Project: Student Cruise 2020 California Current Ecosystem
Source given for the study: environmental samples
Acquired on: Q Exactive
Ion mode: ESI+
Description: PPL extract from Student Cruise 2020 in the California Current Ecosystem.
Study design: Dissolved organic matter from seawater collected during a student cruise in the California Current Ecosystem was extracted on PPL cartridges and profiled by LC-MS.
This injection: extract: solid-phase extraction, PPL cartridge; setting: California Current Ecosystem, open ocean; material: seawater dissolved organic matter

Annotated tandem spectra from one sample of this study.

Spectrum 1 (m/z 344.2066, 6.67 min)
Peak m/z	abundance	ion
209.117	100	C12H17O3+ (C5H13NO3 lost)
113.060	30	C6H9O2+
135.081	28	C9H11O+
123.081	22
97.065	21	C6H9O+
309.169	19
191.107	16
109.065	15	C7H9O+
99.045	15	C5H7O2+
169.086	14	C9H13O3+ (C8H17NO3 lost)
139.075	13	C8H11O2+
327.143	12
291.159	11
111.081	11	C7H11O+
ID: Likely formula C17H26O6 ([M+NH4]+, ion C17H30NO6+). Confidence 0.97.

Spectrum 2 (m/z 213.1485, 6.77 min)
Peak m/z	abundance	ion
137.096	100
121.101	61
195.138	46	C12H19O2+ (H2O lost)
149.132	44	C11H17+ (CH2O2 + H2O lost)
177.127	42	C12H17O+ (2 H2O lost)
109.101	35	C8H13+ (C4H8O3 lost)
119.086	18	C9H11+ (C3H10O3 lost)
111.081	16	C7H11O+ (C5H10O2 lost)
107.086	16	C8H11+ (C4H10O3 lost)
135.117	14	C10H15+ (C2H6O3 lost)
93.070	10	C7H9+ (C5H12O3 lost)
159.117	9	C12H15+ (3 H2O lost)
83.086	8	C6H11+ (C6H10O3 lost)
85.065	7	C5H9O+ (C7H12O2 lost)
ID: Likely formula C12H20O3 ([M+H]+, ion C12H21O3+). Confidence 0.94.

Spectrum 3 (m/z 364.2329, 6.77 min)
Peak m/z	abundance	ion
113.060	100	C6H9O2+
99.045	88	C5H7O2+
97.065	66	C6H9O+
101.060	44	C5H9O2+
123.081	37
347.185	21
137.096	18
95.086	18	C7H11+
347.147	17
329.174	17
111.081	14	C7H11O+
119.086	13	C9H11+
115.076	10	C6H11O2+
159.117	10	C12H15+
ID: Likely formula C17H30O7 ([M+NH4]+, ion C17H34NO7+). Confidence 0.96.

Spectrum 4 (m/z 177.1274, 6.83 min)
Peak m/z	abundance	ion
159.117	100	C12H15+ (H2O lost)
177.128	90	precursor
119.086	82	C9H11+ (C3H6O lost)
149.096	50	C10H13O+ (C2H4 lost)
121.101	50
107.086	46	C8H11+ (C4H6O lost)
135.117	44	C10H15+ (C2H2O lost)
131.086	39	C10H11+ (C2H6O lost)
159.081	26
93.070	23	C7H9+ (C5H8O lost)
135.081	22	C9H11O+ (C3H6 lost)
149.133	21	C11H17+ (CO lost)
144.094	20	C11H12+•
149.024	20
ID: Ion formula C12H17O+; adduct and structure open. Confidence 1.00. May be an in-source fragment of 2.

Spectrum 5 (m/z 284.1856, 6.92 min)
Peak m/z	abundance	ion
139.075	100	C8H11O2+ (C7H15NO2 lost)
249.149	29	C15H21O3+ (H2O + NH3 lost)
121.065	21	C8H9O+ (C7H17NO3 lost)
111.081	10	C7H11O+ (C8H15NO3 lost)
267.159	10	C15H23O4+ (NH3 lost)
113.060	7	C6H9O2+ (C9H17NO2 lost)
97.065	6	C6H9O+ (C9H17NO3 lost)
203.143	5	C14H19O+ (CH7NO3 lost)
147.117	5	C11H15+ (C4H11NO4 lost)
99.045	5	C5H7O2+ (C10H19NO2 lost)
231.138	5	C15H19O2+ (2 H2O + NH3 lost)
81.070	5	C6H9+
93.070	4	C7H9+ (C8H17NO4 lost)
119.086	4	C9H11+ (C6H15NO4 lost)
ID: Likely formula C15H22O4 ([M+NH4]+, ion C15H26NO4+). Confidence 0.95.

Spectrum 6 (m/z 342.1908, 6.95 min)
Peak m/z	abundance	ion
125.060	100	C7H9O2+
167.070	79	C9H11O3+ (C8H17NO3 lost)
165.091	56	C10H13O2+ (C7H15NO4 lost)
153.055	52	C8H9O3+ (C9H19NO3 lost)
109.065	50	C7H9O+
325.164	47
123.081	46
307.154	36	C17H23O5+ (H2O + NH3 lost)
151.075	31	C9H11O2+ (C8H17NO4 lost)
181.086	30	C10H13O3+ (C7H15NO3 lost)
111.044	24	C6H7O2+
169.086	19	C9H13O3+ (C8H15NO3 lost)
189.091	19
97.065	19	C6H9O+
ID: Likely formula C17H24O6 ([M+NH4]+, ion C17H28NO6+). Confidence 0.98.

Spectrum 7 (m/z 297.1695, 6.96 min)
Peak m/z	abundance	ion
169.086	100	C9H13O3+ (C7H12O2 lost)
109.065	82	C7H9O+ (C9H16O4 lost)
113.060	61	C6H9O2+ (C10H16O3 lost)
123.081	61
191.143	59	C13H19O+ (C3H6O4 lost)
111.044	54	C6H7O2+ (C10H18O3 lost)
251.164	50	C15H23O3+ (CH2O2 lost)
135.081	49	C9H11O+ (C7H14O4 lost)
107.086	47	C8H11+ (C8H14O5 lost)
279.159	45
209.154	39	C13H21O2+ (C3H4O3 lost)
243.138	36	C16H19O2+ (3 H2O lost)
173.132	34	C13H17+ (C3H8O5 lost)
261.149	31	C16H21O3+ (2 H2O lost)
ID: Ion formula C16H25O5+; adduct and structure open. Confidence 0.99.

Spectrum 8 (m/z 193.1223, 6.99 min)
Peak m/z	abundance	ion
151.112	100	C10H15O+ (C2H2O lost)
119.086	25	C9H11+ (C3H6O2 lost)
175.112	25	C12H15O+ (H2O lost)
147.117	23	C11H15+ (CH2O2 lost)
193.123	23	precursor
133.101	22	C10H13+ (C2H4O2 lost)
135.081	21	C9H11O+ (C3H6O lost)
123.117	20	C9H15+ (C3H2O2 lost)
107.086	19	C8H11+ (C4H6O2 lost)
123.081	14
109.065	11	C7H9O+ (C5H8O lost)
109.102	11	C8H13+ (C4H4O2 lost)
135.117	10	C10H15+ (C2H2O2 lost)
105.070	9	C8H9+ (C4H8O2 lost)
ID: Ion formula C12H17O2+; adduct and structure open. Confidence 1.00.

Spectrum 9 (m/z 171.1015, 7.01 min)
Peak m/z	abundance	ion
125.096	100	C8H13O+ (CH2O2 lost)
111.081	58	C7H11O+ (C2H4O2 lost)
85.065	44	C5H9O+ (C4H6O2 lost)
111.044	32	C6H7O2+ (C3H8O lost)
107.086	30	C8H11+ (CH2O2 + H2O lost)
143.107	28	C8H15O2+ (CO lost)
93.070	23	C7H9+ (C2H6O3 lost)
83.086	19	C6H11+ (C3H4O3 lost)
100.113	19
153.091	15	C9H13O2+ (H2O lost)
97.102	9	C7H13+ (C2H2O3 lost)
113.060	8	C6H9O2+ (C3H6O lost)
171.102	8	precursor
97.065	5	C6H9O+ (C3H6O2 lost)
ID: Ion formula C9H15O3+; adduct and structure open. Confidence 1.00.

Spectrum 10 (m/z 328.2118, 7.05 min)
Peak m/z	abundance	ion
123.081	100
175.112	98	C12H15O+ (C5H15NO4 lost)
135.081	92	C9H11O+ (C8H19NO4 lost)
125.060	89	C7H9O2+
109.065	87	C7H9O+
169.086	86	C9H13O3+ (C8H17NO2 lost)
121.065	86	C8H9O+
137.096	81
179.107	78	C11H15O2+ (C6H15NO3 lost)
138.068	67	C8H10O2+•
107.086	61	C8H11+
111.081	49	C7H11O+
195.102	48	C11H15O3+ (C6H15NO2 lost)
149.096	48	C10H13O+ (C7H17NO4 lost)
ID: Likely formula C17H26O5 ([M+NH4]+, ion C17H30NO5+). Confidence 0.93.

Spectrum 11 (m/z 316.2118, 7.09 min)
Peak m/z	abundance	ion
245.154	100	C16H21O2+ (H9NO3 lost)
281.174	94
97.065	73	C6H9O+
253.180	72
109.101	69	C8H13+
137.096	67
299.185	64
235.169	62	C15H23O2+ (CH7NO3 lost)
263.164	57
155.107	48	C9H15O2+ (C7H15NO3 lost)
193.159	41	C13H21O+ (C3H9NO4 lost)
135.080	33	C9H11O+ (C7H19NO4 lost)
125.096	32	C8H13O+ (C8H17NO4 lost)
111.044	31	C6H7O2+
ID: Likely formula C16H26O5 ([M+NH4]+, ion C16H30NO5+). Confidence 0.98.

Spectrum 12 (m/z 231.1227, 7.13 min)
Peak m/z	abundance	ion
139.075	100	C8H11O2+ (C3H8O3 lost)
97.065	69	C6H9O+ (C5H10O4 lost)
129.091	44	C7H13O2+ (C4H6O3 lost)
199.097	36	C10H15O4+ (CH4O lost)
125.060	28	C7H9O2+ (C4H10O3 lost)
115.039	17	C5H7O3+ (C6H12O2 lost)
111.081	12	C7H11O+ (C4H8O4 lost)
155.070	11	C8H11O3+ (C3H8O2 lost)
143.107	4
181.086	4
167.070	4
87.045	3
ID: Likely formula C11H18O5 ([M+H]+, ion C11H19O5+). Confidence 0.97.

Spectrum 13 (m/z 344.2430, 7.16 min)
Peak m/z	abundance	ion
123.081	100
113.060	71	C6H9O2+
309.169	59
109.065	52	C7H9O+
249.149	44	C15H21O3+ (C3H13NO2 lost)
97.065	40	C6H9O+
121.101	36
107.086	36	C8H11+
99.045	35	C5H7O2+
209.117	32
231.138	32	C15H19O2+ (C3H15NO3 lost)
111.081	30	C7H11O+
109.102	29	C8H13+
95.086	28	C7H11+
ID: Ion formula C18H34NO5+; adduct and structure open. Confidence 0.99.

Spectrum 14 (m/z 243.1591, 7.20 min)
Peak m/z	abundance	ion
179.143	100	C12H19O+ (CH2O2 + H2O lost)
161.132	52	C12H17+ (CH6O4 lost)
121.101	49
113.060	32	C6H9O2+ (C7H14O2 lost)
123.117	29	C9H15+ (C4H8O4 lost)
197.154	27	C12H21O2+ (CH2O2 lost)
107.086	19	C8H11+ (C5H12O4 lost)
151.148	16	C11H19+ (C2H4O4 lost)
109.102	16	C8H13+ (C5H10O4 lost)
119.086	15	C9H11+ (C4H12O4 lost)
95.086	14	C7H11+ (C6H12O4 lost)
207.138	14	C13H19O2+ (2 H2O lost)
125.096	12	C8H13O+ (C5H10O3 lost)
243.159	11	precursor
ID: Likely formula C13H22O4 ([M+H]+, ion C13H23O4+). Confidence 0.92.

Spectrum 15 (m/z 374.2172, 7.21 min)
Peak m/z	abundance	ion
213.112	100	C11H17O4+ (C7H15NO3 lost)
169.086	37	C9H13O3+
97.065	35	C6H9O+
123.081	34
111.081	32	C7H11O+
113.060	32	C6H9O2+
109.065	30	C7H9O+
357.192	27	C18H29O7+ (NH3 lost)
155.070	27	C8H11O3+
115.076	26	C6H11O2+
117.055	25	C5H9O3+
99.045	23	C5H7O2+
111.044	22	C6H7O2+
139.075	22	C8H11O2+
ID: Likely formula C18H28O7 ([M+NH4]+, ion C18H32NO7+). Confidence 0.98.

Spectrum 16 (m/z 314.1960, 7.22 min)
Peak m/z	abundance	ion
99.045	100	C5H7O2+
93.070	77	C7H9+
297.169	58
97.065	55	C6H9O+
123.081	46
107.086	44	C8H11+
95.086	42	C7H11+
111.081	40	C7H11O+
169.086	33	C9H13O3+ (C7H15NO2 lost)
139.075	29	C8H11O2+ (C8H17NO3 lost)
161.096	28	C11H13O+ (C5H15NO4 lost)
135.117	27	C10H15+ (C6H13NO5 lost)
153.091	23	C9H13O2+ (C7H15NO3 lost)
101.060	21	C5H9O2+
ID: Likely formula C16H24O5 ([M+NH4]+, ion C16H28NO5+). Confidence 0.97.

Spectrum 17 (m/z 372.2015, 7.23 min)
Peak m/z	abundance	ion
153.055	100	C8H9O3+
127.076	79	C7H11O2+
169.086	48	C9H13O3+
337.165	47	C18H25O6+ (H2O + NH3 lost)
99.081	45	C6H11O+
167.070	45	C9H11O3+
113.060	37	C6H9O2+
123.081	37
109.065	37	C7H9O+
127.039	36	C6H7O3+
111.044	32	C6H7O2+
97.065	26	C6H9O+
151.075	25	C9H11O2+
355.175	23	C18H27O7+ (NH3 lost)
ID: Likely formula C18H26O7 ([M+NH4]+, ion C18H30NO7+). Confidence 0.98.

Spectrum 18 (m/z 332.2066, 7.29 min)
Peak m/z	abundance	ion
113.060	100	C6H9O2+
99.081	62	C6H11O+
127.076	53	C7H11O2+
97.065	32	C6H9O+
111.081	30	C7H11O+
123.081	23
115.076	21	C6H11O2+
137.096	19
101.060	19	C5H9O2+
171.102	18	C9H15O3+ (C7H15NO3 lost)
109.065	18	C7H9O+
111.044	14	C6H7O2+
99.045	14	C5H7O2+
109.102	12	C8H13+
ID: Ion formula C16H30NO6+; adduct and structure open. Confidence 0.98.

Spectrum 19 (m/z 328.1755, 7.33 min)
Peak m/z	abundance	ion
111.044	100	C6H7O2+
125.060	63	C7H9O2+
153.055	47	C8H9O3+ (C8H17NO3 lost)
193.086	47	C11H13O3+ (C5H13NO3 lost)
211.097	47	C11H15O4+ (C5H11NO2 lost)
197.081	37	C10H13O4+ (C6H13NO2 lost)
123.081	37
151.075	36	C9H11O2+ (C7H15NO4 lost)
179.070	30	C10H11O3+ (C6H15NO3 lost)
97.065	29	C6H9O+
109.065	27	C7H9O+
137.060	22	C8H9O2+ (C8H17NO4 lost)
183.102	22	C10H15O3+ (C6H11NO3 lost)
251.164	20	C15H23O3+ (CH3NO3 lost)
ID: Likely formula C16H22O6 ([M+NH4]+, ion C16H26NO6+). Confidence 0.98.

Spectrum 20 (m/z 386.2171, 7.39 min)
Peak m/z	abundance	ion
95.086	100	C7H11+
123.081	79
137.096	57
111.044	56	C6H7O2+
369.192	56	C19H29O7+ (NH3 lost)
109.065	53	C7H9O+
97.065	53	C6H9O+
165.091	52	C10H13O2+
125.060	46	C7H9O2+
351.181	36	C19H27O6+ (H2O + NH3 lost)
147.081	35	C10H11O+
167.070	30	C9H11O3+
169.086	29	C9H13O3+
109.102	28	C8H13+
ID: Likely formula C19H28O7 ([M+NH4]+, ion C19H32NO7+). Confidence 0.88.

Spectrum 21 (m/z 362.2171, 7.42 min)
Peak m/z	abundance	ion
167.107	100	C10H15O2+ (C7H17NO5 lost)
101.060	92	C5H9O2+
127.076	86	C7H11O2+
125.096	82	C8H13O+
107.086	81	C8H11+
123.081	74
97.065	72	C6H9O+
99.045	63	C5H7O2+
109.065	54	C7H9O+
99.081	45	C6H11O+
113.060	44	C6H9O2+
81.070	31	C6H9+
149.096	29	C10H13O+
111.081	25	C7H11O+
ID: Likely formula C17H28O7 ([M+NH4]+, ion C17H32NO7+). Confidence 0.94.

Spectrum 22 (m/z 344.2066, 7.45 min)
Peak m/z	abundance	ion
109.065	100	C7H9O+
113.060	75	C6H9O2+
123.081	73
155.070	72	C8H11O3+ (C9H19NO3 lost)
97.065	67	C6H9O+
99.045	47	C5H7O2+
111.081	44	C7H11O+
209.117	43	C12H17O3+ (C5H13NO3 lost)
99.081	40	C6H11O+
169.086	36	C9H13O3+ (C8H17NO3 lost)
109.102	32	C8H13+
327.180	30
139.075	29	C8H11O2+
121.101	28
ID: Likely formula C17H26O6 ([M+NH4]+, ion C17H30NO6+). Confidence 0.94.

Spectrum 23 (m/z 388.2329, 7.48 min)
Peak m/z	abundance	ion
127.076	100	C7H11O2+
115.076	86	C6H11O2+
97.065	79	C6H9O+
99.081	70	C6H11O+
113.060	66	C6H9O2+
169.086	35	C9H13O3+
371.207	35	C19H31O7+ (NH3 lost)
109.065	34	C7H9O+
101.060	27	C5H9O2+
123.081	26
125.060	26	C7H9O2+
111.081	25	C7H11O+
388.234	20	precursor
165.091	17	C10H13O2+
ID: Likely formula C19H30O7 ([M+NH4]+, ion C19H34NO7+). Confidence 0.95.

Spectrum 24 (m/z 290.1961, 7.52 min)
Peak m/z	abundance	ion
195.138	100	C12H19O2+ (C2H9NO3 lost)
183.102	95
241.143	59	C13H21O4+ (CH7NO lost)
177.127	49	C12H17O+ (C2H11NO4 lost)
205.122	33	C13H17O2+ (CH11NO3 lost)
223.133	23	C13H19O3+ (CH9NO2 lost)
111.044	23	C6H7O2+ (C8H21NO3 lost)
153.127	22	C10H17O+ (C4H11NO4 lost)
149.133	20	C11H17+ (C3H11NO5 lost)
213.148	15	C12H21O3+ (C2H7NO2 lost)
137.096	12
185.154	10	C11H21O2+ (C3H7NO3 lost)
273.170	9
155.107	9	C9H15O2+ (C5H13NO3 lost)
ID: Likely formula C14H24O5 ([M+NH4]+, ion C14H28NO5+). Confidence 0.97.

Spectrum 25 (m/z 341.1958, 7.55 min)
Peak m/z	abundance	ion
97.065	100	C6H9O+
123.081	42
115.076	42	C6H11O2+
109.065	33	C7H9O+
169.086	23	C9H13O3+ (C9H16O3 lost)
109.102	22	C8H13+
125.060	20	C7H9O2+
95.086	17	C7H11+
111.044	16	C6H7O2+
137.096	14
101.060	14	C5H9O2+
121.101	13
111.081	12	C7H11O+
113.060	11	C6H9O2+
ID: Tentative composition C18H29O6+. Confidence 0.80.

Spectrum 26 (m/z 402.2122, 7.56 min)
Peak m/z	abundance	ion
153.055	100	C8H9O3+
97.065	75	C6H9O+
115.076	72	C6H11O2+
167.070	55	C9H11O3+
127.039	36	C6H7O3+
125.060	32	C7H9O2+
123.081	31
99.045	28	C5H7O2+
353.160	24	C18H25O7+ (CH7NO lost)
151.075	23	C9H11O2+
111.044	22	C6H7O2+
149.060	21	C9H9O2+
109.065	20	C7H9O+
113.060	19	C6H9O2+
ID: Likely formula C19H28O8 ([M+NH4]+, ion C19H32NO8+). Confidence 0.99.
Chance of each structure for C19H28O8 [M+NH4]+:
- COc1ccc(OC2OC(C)C3OC(C)(OC)C(C)(OC)OC3C2O)cc1, p=0.08
- C=C1C=CCCOC(=O)C2OC(C)(OC)C(C)(OC)OC2C(=O)OCCC1, p=0.05
- COC(=O)CC1OC2CC3OC4CC(=O)OC4CCC3OC2(C)CC1(C)O, p=0.04
- C#CCCCOC(=O)C1OC(C)(OC)C(C)(OC)OC1C(=O)OCCC=C, p=0.03
- something else, p=0.80

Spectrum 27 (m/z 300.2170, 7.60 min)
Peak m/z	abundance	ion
123.081	100
167.107	38	C10H15O2+ (C6H15NO2 lost)
265.144	26
113.060	25	C6H9O2+ (C10H21NO2 lost)
111.044	23	C6H7O2+ (C10H23NO2 lost)
99.045	23	C5H7O2+
283.154	22
97.065	21	C6H9O+
137.096	20
225.112	17
169.086	16	C9H13O3+ (C7H17NO lost)
223.133	13	C13H19O3+ (C3H11NO lost)
121.101	13
205.122	13	C13H17O2+ (C3H13NO2 lost)
ID: Likely formula C16H26O4 ([M+NH4]+, ion C16H30NO4+). Confidence 0.90.

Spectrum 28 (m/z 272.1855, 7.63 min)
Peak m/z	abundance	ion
99.044	100	C5H7O2+ (C9H19NO2 lost)
97.065	50	C6H9O+ (C8H17NO3 lost)
157.086	21	C8H13O3+ (C6H13NO lost)
95.086	19	C7H11+ (C7H15NO4 lost)
137.096	16
115.076	11	C6H11O2+ (C8H15NO2 lost)
123.081	11
101.060	9	C5H9O2+ (C9H17NO2 lost)
109.102	7	C8H13+ (C6H13NO4 lost)
ID: Ion formula C14H26NO4+; adduct and structure open. Confidence 1.00.

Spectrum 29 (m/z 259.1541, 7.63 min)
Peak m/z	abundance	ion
113.060	100	C6H9O2+ (C7H14O3 lost)
99.081	56	C6H11O+ (C7H12O4 lost)
127.076	36	C7H11O2+ (C6H12O3 lost)
109.065	11	C7H9O+ (C6H14O4 lost)
121.101	10
81.071	10	C6H9+ (C7H14O5 lost)
107.086	9	C8H11+ (C5H12O5 lost)
85.065	9	C5H9O+ (C8H14O4 lost)
101.060	8	C5H9O2+ (C8H14O3 lost)
111.081	6	C7H11O+ (C6H12O4 lost)
123.081	6
99.045	5	C5H7O2+ (C8H16O3 lost)
149.096	5	C10H13O+ (C3H10O4 lost)
125.096	5	C8H13O+ (C5H10O4 lost)
ID: Likely formula C13H22O5 ([M+H]+, ion C13H23O5+). Confidence 0.85.

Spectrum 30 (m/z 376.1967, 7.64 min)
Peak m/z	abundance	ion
99.045	100	C5H7O2+
97.065	60	C6H9O+
155.107	39	C9H15O2+
113.060	38	C6H9O2+
85.065	37	C5H9O+
99.081	30	C6H11O+
123.081	23
127.076	21	C7H11O2+
109.065	20	C7H9O+
115.076	18	C6H11O2+
157.086	18	C8H13O3+
111.081	18	C7H11O+
111.044	17	C6H7O2+
141.091	16	C8H13O2+
ID: Ion formula C17H30NO8+; adduct and structure open. Confidence 0.94.

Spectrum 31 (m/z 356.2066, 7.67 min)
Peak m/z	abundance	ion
261.149	100	C16H21O3+ (C2H9NO3 lost)
111.044	79	C6H7O2+
243.138	77	C16H19O2+ (C2H11NO4 lost)
279.159	66
151.112	65	C10H15O+
107.086	53	C8H11+
113.060	46	C6H9O2+
233.154	45	C15H21O2+ (C3H9NO4 lost)
121.101	26
127.076	23	C7H11O2+
225.128	23	C16H17O+ (C2H13NO5 lost)
215.143	22	C15H19O+ (C3H11NO5 lost)
123.117	22	C9H15+
321.170	22
ID: Likely formula C18H26O6 ([M+NH4]+, ion C18H30NO6+). Confidence 0.98.

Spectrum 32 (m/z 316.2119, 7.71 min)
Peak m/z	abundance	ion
97.065	100	C6H9O+
99.045	91	C5H7O2+
95.086	49	C7H11+
123.081	48
111.044	36	C6H7O2+
155.107	36	C9H15O2+ (C7H15NO3 lost)
109.102	35	C8H13+
115.076	33	C6H11O2+
101.060	33	C5H9O2+
99.081	21	C6H11O+
157.086	20	C8H13O3+ (C8H17NO2 lost)
113.060	19	C6H9O2+
167.070	18	C9H11O3+ (C7H19NO2 lost)
127.039	16	C6H7O3+ (C10H23NO2 lost)
ID: Ion formula C16H30NO5+; adduct and structure open. Confidence 0.99.

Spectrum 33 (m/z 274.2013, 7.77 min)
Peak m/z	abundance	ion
121.101	100
99.081	32	C6H11O+ (C8H17NO3 lost)
139.112	21	C9H15O+ (C5H13NO3 lost)
93.070	14	C7H9+ (C7H19NO4 lost)
95.086	13	C7H11+ (C7H17NO4 lost)
97.065	12	C6H9O+ (C8H19NO3 lost)
101.060	11	C5H9O2+ (C9H19NO2 lost)
85.065	8	C5H9O+ (C9H19NO3 lost)
123.117	7	C9H15+ (C5H13NO4 lost)
81.071	7	C6H9+ (C8H19NO4 lost)
123.081	7
125.096	5	C8H13O+ (C6H15NO3 lost)
147.117	5	C11H15+ (C3H13NO4 lost)
109.065	5	C7H9O+ (C7H19NO3 lost)
ID: Ion formula C14H28NO4+; adduct and structure open. Confidence 0.98.
